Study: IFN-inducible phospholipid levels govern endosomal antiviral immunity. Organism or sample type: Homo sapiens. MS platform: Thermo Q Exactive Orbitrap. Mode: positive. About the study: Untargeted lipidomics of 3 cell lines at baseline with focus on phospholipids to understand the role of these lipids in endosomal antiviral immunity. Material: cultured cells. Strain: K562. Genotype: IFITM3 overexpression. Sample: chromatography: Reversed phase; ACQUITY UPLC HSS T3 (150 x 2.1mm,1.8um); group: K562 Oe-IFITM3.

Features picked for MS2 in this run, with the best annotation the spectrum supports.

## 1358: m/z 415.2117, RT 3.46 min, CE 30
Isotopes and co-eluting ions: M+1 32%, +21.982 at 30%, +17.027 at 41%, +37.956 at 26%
59.0613 / 97
88.1117 / 92
119.0857 / 999 [C9H11+]
197.0403 / 104
359.8852 / 171
Result: Composition C24H31O6+; not identified further.
Ranked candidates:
  30% Schizandrin, COc1cc2c(c(OC)c1OC)-c1c(cc(OC)c(OC)c1OC)CC(C)(O)C(C)C2 as [M+H-H2O]+
  14% Dimethyldibenzylidene sorbitol, Cc1ccc(C2OC3COC(c4ccc(C)c(C)c4)OC3C(C(O)CO)O2)cc1C as [M+H]+
  5% CCc1ccc(C2OC3COC(c4ccc(CC)cc4)OC3C(C(O)CO)O2)cc1 as [M+H]+
  51% something else

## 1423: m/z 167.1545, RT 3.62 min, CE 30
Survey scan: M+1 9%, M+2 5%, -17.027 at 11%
55.0552 / 111 [C4H7+ loss of C6H12N2]
57.0708 / 100 [C4H9+ loss of C6H10N2]
70.0659 / 180 [C4H8N+ loss of C6H11N]
71.0863 / 944 [C5H11+ loss of C5H8N2]
72.0816 / 875 [C4H10N+ loss of C6H9N]
83.0863 / 111 [C6H11+ loss of C4H8N2]
84.0816 / 244 [C5H10N+ loss of C5H9N]
86.0971 / 999 [C5H12N+ loss of C5H7N]
98.0971 / 146 [C6H12N+ loss of C4H7N]
99.0921 / 136 [C5H11N2+ loss of C5H8]
100.1126 / 896 [C6H14N+ loss of C4H5N]
110.0969 / 138 [C7H12N+ loss of C3H7N]
111.0920 / 519 [C6H11N2+ loss of C4H8]
112.1126 / 127 [C7H14N+ loss of C3H5N]
123.1171 / 381 [C9H15+ loss of CH4N2]
141.1273 / 462
164.9301 / 118
167.1544 / 320 [C10H19N2+ precursor]
Result: Composition C10H19N2+; not identified further.

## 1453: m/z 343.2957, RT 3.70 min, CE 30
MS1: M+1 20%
240.2321 / 999 [C15H30NO+ loss of C4H9NO2]
240.2566 / 47
241.2356 / 171
Result: Composition C19H39N2O3+; not identified further. Class: Carboxylic acids and derivatives.

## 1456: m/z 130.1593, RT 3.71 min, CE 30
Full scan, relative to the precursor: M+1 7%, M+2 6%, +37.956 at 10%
56.0504 / 42
58.0660 / 294 [C3H8N+ loss of C5H12]
70.0659 / 58
72.0815 / 645 [C4H10N+ loss of C4H10]
73.0894 / 36
86.0971 / 999 [C5H12N+ loss of C3H8]
88.1127 / 173 [C5H14N+ loss of C3H6]
90.0919 / 996
100.1126 / 114 [C6H14N+ loss of C2H6]
114.1280 / 84 [C7H16N+ loss of CH4]
115.1359 / 104
127.1231 / 185
128.1269 / 37
130.1591 / 78 [C8H20N+ precursor]
Result: Composition C8H20N+; not identified further. Class: Organonitrogen compounds.
Ranked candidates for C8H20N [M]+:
  6% diethyl-methyl-propylazanium, CCC[N+](C)(CC)CC
  4% Tetraethylammonium, CC[N+](CC)(CC)CC
  90% something else

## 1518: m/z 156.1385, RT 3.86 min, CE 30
55.0552 / 36
57.0709 / 71 [C4H9+ loss of C5H9NO]
58.0661 / 721 [C3H8N+ loss of C6H10O]
70.0660 / 108 [C4H8N+ loss of C5H10O]
71.0864 / 999 [C5H11+ loss of C4H7NO]
72.0816 / 287 [C4H10N+ loss of C5H8O]
72.0897 / 48
82.0660 / 31
84.0815 / 55 [C5H10N+ loss of C4H8O]
86.0971 / 281 [C5H12N+ loss of C4H6O]
96.0813 / 193 [C6H10N+ loss of C3H8O]
98.0970 / 127 [C6H12N+ loss of C3H6O]
98.9760 / 32
118.1229 / 30
138.1279 / 65 [C9H16N+ loss of H2O]
153.1387 / 206
154.1425 / 37
156.1383 / 100 [C9H18NO+ precursor]
Result: Likely formula C9H17NO ([M+H]+, ion C9H18NO+).

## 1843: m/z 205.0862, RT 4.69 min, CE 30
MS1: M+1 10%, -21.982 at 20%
57.0708 / 392 [C4H9+ loss of C8H4O3]
102.0921 / 48
104.1075 / 974
119.0197 / 76
121.0286 / 43 [C7H5O2+ loss of C5H8O]
137.0293 / 54
142.0350 / 115
149.0234 / 999 [C8H5O3+ loss of C4H8]
150.0266 / 96
160.0456 / 49
164.9304 / 88
181.9786 / 40
186.9121 / 37
202.1795 / 44
Result: Composition C12H13O3+; not identified further.

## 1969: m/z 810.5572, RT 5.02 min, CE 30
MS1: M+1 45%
57.0707 / 118 [C4H9+]
71.0863 / 369 [C5H11+]
85.1019 / 211 [C6H13+]
87.0447 / 319 [C4H7O2+]
89.0603 / 999 [C4H9O2+]
90.0647 / 100
121.0646 / 122 [C8H9O+]
131.0705 / 129 [C6H11O3+]
133.0861 / 891 [C6H13O3+]
177.1124 / 147 [C8H17O4+]
238.9416 / 116
247.2054 / 241
291.2320 / 324 [C19H31O2+]
292.2351 / 114
384.0898 / 111 [C13H20O13+•]
405.0784 / 100
451.6510 / 113
693.1421 / 118
Result: Likely formula C41H76O14 ([M+NH4]+, ion C41H80NO14+). Class: Phenol ethers.
Ranked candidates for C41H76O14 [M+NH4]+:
  46% CCCCCCCCCc1ccc(OCCOCCOCCOCCOCCOCCOCCOCCOCCOCCOCCOCCOCCO)cc1
  7% CCCCCCC(C)(C)c1ccc(OCCOCCOCCOCCOCCOCCOCCOCCOCCOCCOCCOCCOCCO)cc1
  5% CCC(C)CCC(CC)c1ccc(OCCOCCOCCOCCOCCOCCOCCOCCOCCOCCOCCOCCOCCO)cc1
  4% CCCCCC(C)(CC)c1ccc(OCCOCCOCCOCCOCCOCCOCCOCCOCCOCCOCCOCCOCCO)cc1
  38% something else

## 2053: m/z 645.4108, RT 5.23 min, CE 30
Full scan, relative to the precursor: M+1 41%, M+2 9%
59.0613 / 999 [C2H7N2+]
Result: Composition C36H57N2O8+; not identified further. Another ion of the same compound would help confirm this.

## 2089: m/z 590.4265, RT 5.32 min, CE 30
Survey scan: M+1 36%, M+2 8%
57.0708 / 136 [C4H9+]
59.0613 / 52
71.0863 / 384 [C5H11+]
85.1020 / 245 [C6H13+]
87.0448 / 99 [C4H7O2+]
89.0603 / 999
121.0652 / 245 [C8H9O+]
133.0861 / 659
147.0806 / 112 [C10H11O+]
165.0916 / 191 [C10H13O2+]
177.1118 / 219
209.1172 / 113 [C12H17O3+]
247.2050 / 252
248.2092 / 43
291.2315 / 230
453.5211 / 50
519.9772 / 50
Result: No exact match. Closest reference: Nonoxynol-9, CCCCCCCCCc1ccc(OCCOCCOCCOCCOCCOCCOCCOCCOCCO)cc1 ([M+NH4]+ 634.4525), shifted by -44.0262 (-C2H4O). Formula C31H56O9, [M+NH4]+. The scaffold is a hypothesis.

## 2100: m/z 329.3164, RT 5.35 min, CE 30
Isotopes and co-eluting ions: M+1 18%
59.0612 / 36
84.0588 / 33
92.0787 / 53
119.0860 / 48 [C9H11+]
128.9454 / 37
213.7666 / 43
268.2635 / 999 [C17H34NO+ loss of C2H7NO]
269.2666 / 152
329.3177 / 57 [C19H41N2O2+ precursor]
Result: Likely formula C19H40N2O2 ([M+H]+, ion C19H41N2O2+).
Ranked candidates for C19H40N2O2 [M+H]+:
  46% N,N-dimethyl-3-(tetradecanoylamino)propan-1-amine oxide, CCCCCCCCCCCCCC(=O)NCCC[N+](C)(C)[O-]
  54% something else

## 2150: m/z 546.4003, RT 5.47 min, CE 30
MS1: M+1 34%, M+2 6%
57.0707 / 135 [C4H9+]
59.0612 / 155
71.0864 / 395 [C5H11+]
85.1019 / 202 [C6H13+]
87.0447 / 125 [C4H7O2+]
89.0603 / 999
121.0648 / 326 [C8H9O+]
133.0861 / 679
136.9401 / 65
147.0804 / 65 [C10H11O+]
149.0957 / 69 [C10H13O+]
165.0908 / 176 [C10H13O2+]
177.1116 / 153
184.0739 / 93
209.1173 / 135 [C12H17O3+]
247.2050 / 275
248.2091 / 60
291.2312 / 265
Result: Likely formula C29H52O8 ([M+NH4]+, ion C29H56NO8+). Class: Phenol ethers.
Ranked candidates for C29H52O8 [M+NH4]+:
  49% CCCCCCCCCc1ccc(OCCOCCOCCOCCOCCOCCOCCO)cc1
  6% CCCCCCC(C)(C)c1ccc(OCCOCCOCCOCCOCCOCCOCCO)cc1
  5% CCC(C)CCC(CC)c1ccc(OCCOCCOCCOCCOCCOCCOCCO)cc1
  3% CC(C)CCCCCCc1ccc(OCCOCCOCCOCCOCCOCCOCCO)cc1
  37% something else

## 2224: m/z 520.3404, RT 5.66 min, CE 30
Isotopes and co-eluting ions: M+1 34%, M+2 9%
50.0126 / 59
82.8964 / 69
104.0928 / 86
104.1075 / 580 [C5H14NO+]
184.0734 / 999 [C5H15NO4P+]
384.1453 / 81
414.9250 / 81
Result: lysophosphatidylcholine; LPC 18:2; C26H50NO7P; [M+H]+.

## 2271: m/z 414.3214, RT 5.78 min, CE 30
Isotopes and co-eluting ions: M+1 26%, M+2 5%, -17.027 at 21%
59.0613 / 965
60.0744 / 202
71.0130 / 161 [C3H3O2+]
71.0862 / 599 [C5H11+]
85.1019 / 263 [C6H13+]
89.0603 / 999
119.0858 / 232 [C9H11+]
121.0648 / 808 [C8H9O+]
133.0858 / 376
165.0912 / 960 [C10H13O2+]
209.1172 / 405 [C12H17O3+]
223.9058 / 193
271.1549 / 680 [C14H23O5+ loss of C9H21N]
Result: Likely formula C23H40O5 ([M+NH4]+, ion C23H44NO5+).

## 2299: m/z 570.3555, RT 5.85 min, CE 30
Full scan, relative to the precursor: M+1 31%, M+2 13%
86.0969 / 251 [C5H12N+]
88.1127 / 301 [C5H14N+]
92.0752 / 412
92.0801 / 286
104.1073 / 569 [C5H14NO+]
184.0735 / 999 [C5H15NO4P+]
304.6847 / 233
400.1973 / 229
458.4626 / 237
466.5334 / 274
545.1020 / 215
Result: lysophosphatidylcholine; LPC 22:5; C30H52NO7P; [M+H]+.

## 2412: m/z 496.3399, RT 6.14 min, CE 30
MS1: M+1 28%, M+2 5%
59.0612 / 31
60.0817 / 40
86.0971 / 147 [C5H12N+]
104.1075 / 771 [C5H14NO+]
105.1106 / 42
125.0001 / 32
184.0734 / 999 [C5H15NO4P+]
185.0770 / 70
478.3294 / 47 [C24H49NO6P+ loss of H2O]
496.3400 / 74 [C24H51NO7P+ precursor]
Result: Lipid: LPC 16:0 (C24H50NO7P, [M+H]+). Branching and the place of the chain on the backbone are not determined.

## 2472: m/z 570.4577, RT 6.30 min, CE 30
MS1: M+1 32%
58.9271 / 61
59.0612 / 73
89.0603 / 999 [C4H9O2+]
90.0638 / 81
111.1126 / 69
133.0859 / 481 [C6H13O3+]
177.1122 / 134 [C8H17O4+]
179.9403 / 66
195.9941 / 78
258.0494 / 64
307.9026 / 82
371.2269 / 70
Result: Likely formula C29H60O9 ([M+NH4]+, ion C29H64NO9+). Class: Organooxygen compounds.
Ranked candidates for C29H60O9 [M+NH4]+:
  26% CCCCCCCCCCCC(C)OCCOCCOCCOCCOCCOCCOCCOCCO
  14% CCCCCCCCCCCCCOCCOCCOCCOCCOCCOCCOCCOCCO
  4% CCCCCCCCCCC(CC)OCCOCCOCCOCCOCCOCCOCCOCCO (in silico)
  3% CCCCCCC(CCCCCC)OCCOCCOCCOCCOCCOCCOCCOCCO (in silico)
  53% something else

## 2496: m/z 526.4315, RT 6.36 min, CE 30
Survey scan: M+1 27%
51.9822 / 32
59.0611 / 80
79.1044 / 35
88.1125 / 61
89.0603 / 999
90.0634 / 41
92.0787 / 52
104.1075 / 51
105.1107 / 41
133.0860 / 670
134.0893 / 80
177.1117 / 159
184.0735 / 56
283.1792 / 58
327.2023 / 114 [C14H31O8+ loss of C13H29N]
357.3379 / 40
478.3594 / 40
Result: Likely formula C27H56O8 ([M+NH4]+, ion C27H60NO8+). Class: Organooxygen compounds.
Ranked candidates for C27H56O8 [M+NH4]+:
  19% CCCCCCCCCCCCCOCCOCCOCCOCCOCCOCCOCCO
  10% CCCCCCCCCCCC(C)OCCOCCOCCOCCOCCOCCOCCO (in silico)
  71% something else

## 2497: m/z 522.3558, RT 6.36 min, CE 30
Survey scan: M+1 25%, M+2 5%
59.0613 / 177
86.0970 / 111 [C5H12N+]
104.1075 / 760 [C5H14NO+]
105.1107 / 43
124.9998 / 51 [C2H6O4P+]
182.0972 / 31
184.0734 / 999 [C5H15NO4P+]
185.0773 / 43
282.1077 / 31
449.1401 / 31
522.3561 / 98 [C26H53NO7P+ precursor]
Result: lysophosphatidylcholine; LPC 18:1; C26H52NO7P; [M+H]+. Double-bond position and branching are not determined.

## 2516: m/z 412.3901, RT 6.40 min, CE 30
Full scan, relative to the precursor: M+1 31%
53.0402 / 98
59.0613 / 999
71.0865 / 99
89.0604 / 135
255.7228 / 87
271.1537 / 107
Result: No annotation.

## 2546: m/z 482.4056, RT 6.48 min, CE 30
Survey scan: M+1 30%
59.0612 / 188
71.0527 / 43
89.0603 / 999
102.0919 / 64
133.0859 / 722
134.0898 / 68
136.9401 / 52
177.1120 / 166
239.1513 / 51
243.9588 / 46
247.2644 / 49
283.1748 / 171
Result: Likely formula C25H52O7 ([M+NH4]+, ion C25H56NO7+). Class: Organooxygen compounds.
Ranked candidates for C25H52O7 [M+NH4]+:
  28% CCCCCCCCCCCCCOCCOCCOCCOCCOCCOCCO
  6% CCCCCCCCCCCC(C)OCCOCCOCCOCCOCCOCCO (in silico)
  66% something else

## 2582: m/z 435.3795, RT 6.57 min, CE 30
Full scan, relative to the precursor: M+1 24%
59.0612 / 999 [C2H7N2+]
89.0604 / 769
92.0780 / 229
104.9925 / 109
133.0863 / 523
177.1132 / 123
239.1492 / 332
378.3200 / 104
408.0334 / 98
Result: Composition C23H51N2O5+; not identified further. Another ion of the same compound would help confirm this.

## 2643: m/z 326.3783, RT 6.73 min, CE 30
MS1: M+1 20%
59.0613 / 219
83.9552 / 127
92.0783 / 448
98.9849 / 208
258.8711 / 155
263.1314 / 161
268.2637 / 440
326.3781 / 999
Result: Not annotated.

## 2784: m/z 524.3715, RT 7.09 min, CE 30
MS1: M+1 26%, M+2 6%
60.0817 / 38
86.0970 / 131 [C5H12N+]
89.0602 / 38
104.1074 / 747 [C5H14NO+]
105.1109 / 53
125.0000 / 42 [C2H6O4P+]
184.0733 / 999 [C5H15NO4P+]
185.0771 / 57
506.3590 / 44
524.3692 / 71 [C26H55NO7P+ precursor]
Result: [M+H]+ of LPC 18:0, C26H54NO7P (rule-based lipid annotation). Branching and the place of the chain on the backbone are not determined.

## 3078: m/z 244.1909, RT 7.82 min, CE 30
57.0708 / 360 [C4H9+ loss of C9H17NO3]
67.0550 / 314 [C5H7+ loss of C8H19NO3]
69.0707 / 548 [C5H9+ loss of C8H17NO3]
81.0705 / 563 [C6H9+ loss of C7H17NO3]
83.0863 / 596 [C6H11+ loss of C7H15NO3]
95.0859 / 322 [C7H11+ loss of C6H15NO3]
97.1018 / 609 [C7H13+ loss of C6H13NO3]
98.9759 / 896
116.9862 / 384
119.0193 / 856
121.1011 / 301 [C9H13+ loss of C4H13NO3]
142.0349 / 487
160.0451 / 582
161.0656 / 564
163.1481 / 999 [C12H19+ loss of CH7NO3]
164.9220 / 320
179.0758 / 320
181.1586 / 855 [C12H21O+ loss of CH5NO2]
Result: Composition C13H26NO3+; not identified further.

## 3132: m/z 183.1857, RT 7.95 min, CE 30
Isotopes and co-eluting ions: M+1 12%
57.0708 / 25 [C4H9+ loss of C7H14N2]
58.0660 / 18 [C3H8N+ loss of C8H15N]
69.0706 / 29 [C5H9+ loss of C6H14N2]
71.0863 / 210 [C5H11+ loss of C6H12N2]
72.0896 / 16
84.0814 / 53 [C5H10N+ loss of C6H13N]
86.0971 / 176 [C5H12N+ loss of C6H11N]
98.0970 / 59 [C6H12N+ loss of C5H11N]
98.9759 / 41
100.1125 / 176 [C6H14N+ loss of C5H9N]
113.1079 / 39 [C6H13N2+ loss of C5H10]
116.9861 / 19
119.0190 / 16
124.1122 / 46 [C8H14N+ loss of C3H9N]
125.1074 / 37 [C7H13N2+ loss of C4H10]
142.1226 / 14
181.1698 / 34
183.1856 / 999 [C11H23N2+ precursor]
Result: Composition C11H23N2+; not identified further.

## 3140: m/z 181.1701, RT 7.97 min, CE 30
57.0707 / 112 [C4H9+ loss of C7H12N2]
69.0707 / 58 [C5H9+ loss of C6H12N2]
71.0863 / 999 [C5H11+ loss of C6H10N2]
83.0863 / 55 [C6H11+ loss of C5H10N2]
84.0814 / 302 [C5H10N+ loss of C6H11N]
86.0971 / 697 [C5H12N+ loss of C6H9N]
98.0970 / 223 [C6H12N+ loss of C5H9N]
98.9759 / 253
98.9848 / 58
100.1125 / 967 [C6H14N+ loss of C5H7N]
113.1075 / 238 [C6H13N2+ loss of C5H8]
116.9723 / 75
116.9861 / 145
118.1227 / 58
125.1075 / 57 [C7H13N2+ loss of C4H8]
141.1388 / 89 [C8H17N2+ loss of C3H4]
142.1230 / 85
181.1697 / 200 [C11H21N2+ precursor]
Result: Composition C11H21N2+; not identified further.

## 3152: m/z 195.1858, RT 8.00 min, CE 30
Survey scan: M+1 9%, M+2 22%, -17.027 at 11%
55.0552 / 40
58.0660 / 100 [C3H8N+ loss of C9H15N]
71.0863 / 999 [C5H11+ loss of C7H12N2]
72.0814 / 36
81.0706 / 30
83.0861 / 85 [C6H11+ loss of C6H12N2]
86.0971 / 34
95.0857 / 30
98.0969 / 621 [C6H12N+ loss of C6H11N]
100.1126 / 946 [C6H14N+ loss of C6H9N]
118.1231 / 70
127.1231 / 525 [C7H15N2+ loss of C5H8]
141.1391 / 84 [C8H17N2+ loss of C4H6]
155.1543 / 133 [C9H19N2+ loss of C3H4]
156.1377 / 32
195.1858 / 119 [C12H23N2+ precursor]
Result: Composition C12H23N2+; not identified further.

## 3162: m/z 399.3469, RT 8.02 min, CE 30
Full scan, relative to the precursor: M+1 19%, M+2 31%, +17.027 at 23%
57.0662 / 287
57.0709 / 234 [C4H9+]
59.0612 / 434
68.0505 / 250
71.0864 / 381 [C5H11+]
107.9672 / 283
109.1013 / 342 [C8H13+]
129.0541 / 331 [C6H9O3+]
136.9397 / 341
185.8619 / 291
205.8718 / 288
311.2948 / 999 [C20H39O2+ loss of C4H8O2]
Result: Composition C24H47O4+; not identified further. Class: Fatty Acyls.
Ranked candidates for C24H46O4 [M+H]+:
  36% Dilauroyl peroxide, CCCCCCCCCCCC(=O)OOC(=O)CCCCCCCCCCC
  5% bis(7-methyloctyl) hexanedioate, CC(C)CCCCCCOC(=O)CCCCC(=O)OCCCCCCC(C)C
  59% something else

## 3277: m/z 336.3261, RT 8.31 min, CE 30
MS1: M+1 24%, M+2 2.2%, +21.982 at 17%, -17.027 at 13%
55.0552 / 472 [C4H7+]
59.0612 / 290
67.0551 / 488 [C5H7+]
69.0708 / 662 [C5H9+]
81.0705 / 452 [C6H9+]
83.0863 / 829 [C6H11+]
92.0782 / 734
95.0862 / 995 [C7H11+]
97.1018 / 726 [C7H13+]
109.1015 / 530 [C8H13+]
111.1168 / 476 [C8H15+]
135.1171 / 538 [C10H15+]
172.7885 / 324
219.8196 / 342
302.2569 / 291
319.3001 / 999 [C22H39O+ loss of NH3]
Result: Composition C22H42NO+; not identified further.
